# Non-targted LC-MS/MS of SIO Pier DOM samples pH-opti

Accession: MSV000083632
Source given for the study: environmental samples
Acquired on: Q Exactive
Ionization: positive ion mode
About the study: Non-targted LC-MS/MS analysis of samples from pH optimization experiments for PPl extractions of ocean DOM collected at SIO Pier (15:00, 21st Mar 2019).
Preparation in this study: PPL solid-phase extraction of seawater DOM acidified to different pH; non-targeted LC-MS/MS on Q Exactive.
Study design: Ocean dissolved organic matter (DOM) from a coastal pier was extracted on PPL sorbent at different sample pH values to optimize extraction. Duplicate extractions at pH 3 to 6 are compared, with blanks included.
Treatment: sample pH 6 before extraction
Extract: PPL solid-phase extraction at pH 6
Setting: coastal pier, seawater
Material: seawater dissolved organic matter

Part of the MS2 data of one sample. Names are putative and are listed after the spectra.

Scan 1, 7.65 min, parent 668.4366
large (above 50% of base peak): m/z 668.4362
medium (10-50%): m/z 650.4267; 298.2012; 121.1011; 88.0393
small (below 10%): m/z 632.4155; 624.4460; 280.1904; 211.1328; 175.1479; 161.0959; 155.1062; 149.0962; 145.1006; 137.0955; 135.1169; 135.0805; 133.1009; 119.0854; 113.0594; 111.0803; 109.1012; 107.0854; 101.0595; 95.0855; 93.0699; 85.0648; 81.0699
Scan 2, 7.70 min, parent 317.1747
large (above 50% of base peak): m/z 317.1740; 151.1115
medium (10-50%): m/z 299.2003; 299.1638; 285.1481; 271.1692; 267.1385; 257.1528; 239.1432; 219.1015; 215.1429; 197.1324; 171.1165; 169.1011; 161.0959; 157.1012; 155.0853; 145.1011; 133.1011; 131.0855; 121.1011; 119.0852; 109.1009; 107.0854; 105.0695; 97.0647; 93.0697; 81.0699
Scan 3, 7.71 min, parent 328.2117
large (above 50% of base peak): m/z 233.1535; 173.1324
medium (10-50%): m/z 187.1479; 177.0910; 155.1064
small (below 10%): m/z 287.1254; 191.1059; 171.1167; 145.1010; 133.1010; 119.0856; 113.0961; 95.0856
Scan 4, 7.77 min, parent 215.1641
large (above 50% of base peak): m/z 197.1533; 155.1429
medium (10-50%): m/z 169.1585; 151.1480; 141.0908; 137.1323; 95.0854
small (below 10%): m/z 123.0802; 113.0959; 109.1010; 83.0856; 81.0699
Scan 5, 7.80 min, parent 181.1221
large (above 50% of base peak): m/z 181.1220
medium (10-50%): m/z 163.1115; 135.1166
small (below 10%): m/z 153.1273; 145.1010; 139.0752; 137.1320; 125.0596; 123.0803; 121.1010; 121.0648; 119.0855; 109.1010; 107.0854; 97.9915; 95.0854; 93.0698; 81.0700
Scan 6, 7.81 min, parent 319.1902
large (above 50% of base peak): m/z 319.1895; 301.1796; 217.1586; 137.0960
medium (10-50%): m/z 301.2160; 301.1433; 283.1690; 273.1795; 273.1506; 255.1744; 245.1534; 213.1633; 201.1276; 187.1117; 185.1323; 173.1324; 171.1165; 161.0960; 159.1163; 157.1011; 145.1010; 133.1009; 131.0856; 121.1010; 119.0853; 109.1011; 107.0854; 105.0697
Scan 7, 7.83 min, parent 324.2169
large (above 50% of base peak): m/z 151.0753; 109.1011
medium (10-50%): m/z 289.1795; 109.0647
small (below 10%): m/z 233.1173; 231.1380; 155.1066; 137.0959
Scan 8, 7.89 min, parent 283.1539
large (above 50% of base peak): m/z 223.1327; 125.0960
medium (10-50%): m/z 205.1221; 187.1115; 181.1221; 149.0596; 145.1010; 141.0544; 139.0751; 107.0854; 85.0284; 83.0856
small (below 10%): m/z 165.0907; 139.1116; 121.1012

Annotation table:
1 (668.4366): Tentative composition C36H62NO10+. (p = 0.85).
Annotated peaks: 81.0699 = C6H9+ | 85.0648 = C5H9O+ | 88.0393 = C3H6NO2+ | 93.0699 = C7H9+ | 95.0855 = C7H11+ | 101.0595 = C5H9O2+ | 107.0854 = C8H11+ | 109.1012 = C8H13+ | 111.0803 = C7H11O+ | 113.0594 = C6H9O2+ | 119.0854 = C9H11+ | 121.1011 = C9H13+ | 133.1009 = C10H13+ | 135.0805 = C9H11O+ | 135.1169 = C10H15+ | 137.0955 = C9H13O+ | 145.1006 = C11H13+ | 149.0962 = C10H13O+ | 155.1062 = C9H15O2+ | 161.0959 = C11H13O+ | 175.1479 = C13H19+ | 211.1328 = C12H19O3+ | 280.1904 = C16H26NO3+ | 298.2012 = C16H28NO4+ | 624.4460 = C35H62NO8+ | 632.4155 = C36H58NO8+ | 650.4267 = C36H60NO9+ | 668.4362 = precursor
2 (317.1747): The ion is C19H25O4+. (p = 0.99).
Annotated peaks: 81.0699 = C6H9+ | 93.0697 = C7H9+ | 97.0647 = C6H9O+ | 105.0695 = C8H9+ | 107.0854 = C8H11+ | 109.1009 = C8H13+ | 119.0852 = C9H11+ | 121.1011 = C9H13+ | 131.0855 = C10H11+ | 133.1011 = C10H13+ | 145.1011 = C11H13+ | 151.1115 = C10H15O+ | 155.0853 = C12H11+ | 157.1012 = C12H13+ | 161.0959 = C11H13O+ | 169.1011 = C13H13+ | 171.1165 = C13H15+ | 197.1324 = C15H17+ | 215.1429 = C15H19O+ | 219.1015 = C13H15O3+ | 239.1432 = C17H19O+ | 257.1528 = C17H21O2+ | 267.1385 = C18H19O2+ | 271.1692 = C18H23O2+ | 285.1481 = C18H21O3+ | 299.1638 = C19H23O3+ | 317.1740 = precursor
3 (328.2117): Ion C17H30NO5+, likely [M+NH4]+ of C17H26O5; structure open.
Annotated peaks: 95.0856 = C7H11+ | 113.0961 = C7H13O+ | 119.0856 = C9H11+ | 133.1010 = C10H13+ | 145.1010 = C11H13+ | 155.1064 = C9H15O2+ | 171.1167 = C13H15+ | 173.1324 = C13H17+ | 177.0910 = C11H13O2+ | 187.1479 = C14H19+ | 233.1535 = C15H21O2+
4 (215.1641): Ion C12H23O3+, likely [M+H]+ of C12H22O3; structure open.
Annotated peaks: 81.0699 = C6H9+ | 83.0856 = C6H11+ | 95.0854 = C7H11+ | 109.1010 = C8H13+ | 113.0959 = C7H13O+ | 137.1323 = C10H17+ | 141.0908 = C8H13O2+ | 151.1480 = C11H19+ | 155.1429 = C10H19O+ | 169.1585 = C11H21O+ | 197.1533 = C12H21O2+
5 (181.1221): Dihydroactinidiolide, C11H16O2, [M+H]+, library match (level 2). SMILES CC1(C)CCCC2(C)OC(=O)C=C12.
Annotated peaks: 81.0700 = C6H9+ | 93.0698 = C7H9+ | 95.0854 = C7H11+ | 107.0854 = C8H11+ | 109.1010 = C8H13+ | 119.0855 = C9H11+ | 121.1010 = C9H13+ | 123.0803 = C8H11O+ | 125.0596 = C7H9O2+ | 135.1166 = C10H15+ | 137.1320 = C10H17+ | 139.0752 = C8H11O2+ | 145.1010 = C11H13+ | 153.1273 = C10H17O+ | 163.1115 = C11H15O+ | 181.1220 = precursor
6 (319.1902): The ion is C19H27O4+.
Annotated peaks: 105.0697 = C8H9+ | 107.0854 = C8H11+ | 109.1011 = C8H13+ | 119.0853 = C9H11+ | 121.1010 = C9H13+ | 131.0856 = C10H11+ | 133.1009 = C10H13+ | 137.0960 = C9H13O+ | 145.1010 = C11H13+ | 157.1011 = C12H13+ | 159.1163 = C12H15+ | 161.0960 = C11H13O+ | 171.1165 = C13H15+ | 173.1324 = C13H17+ | 185.1323 = C14H17+ | 187.1117 = C13H15O+ | 201.1276 = C14H17O+ | 213.1633 = C16H21+ | 217.1586 = C15H21O+ | 245.1534 = C16H21O2+ | 255.1744 = C18H23O+ | 283.1690 = C19H23O2+ | 301.1796 = C19H25O3+ | 319.1895 = precursor
7 (324.2169): The ion is C18H30NO4+.
Annotated peaks: 109.0647 = C7H9O+ | 109.1011 = C8H13+ | 137.0959 = C9H13O+ | 151.0753 = C9H11O2+ | 155.1066 = C9H15O2+ | 231.1380 = C15H19O2+ | 289.1795 = C18H25O3+
8 (283.1539): The ion is C15H23O5+. (p = 1.00).
Annotated peaks: 83.0856 = C6H11+ | 85.0284 = C4H5O2+ | 107.0854 = C8H11+ | 121.1012 = C9H13+ | 125.0960 = C8H13O+ | 139.0751 = C8H11O2+ | 139.1116 = C9H15O+ | 141.0544 = C7H9O3+ | 145.1010 = C11H13+ | 149.0596 = C9H9O2+ | 165.0907 = C10H13O2+ | 181.1221 = C11H17O2+ | 187.1115 = C13H15O+ | 205.1221 = C13H17O2+ | 223.1327 = C13H19O3+
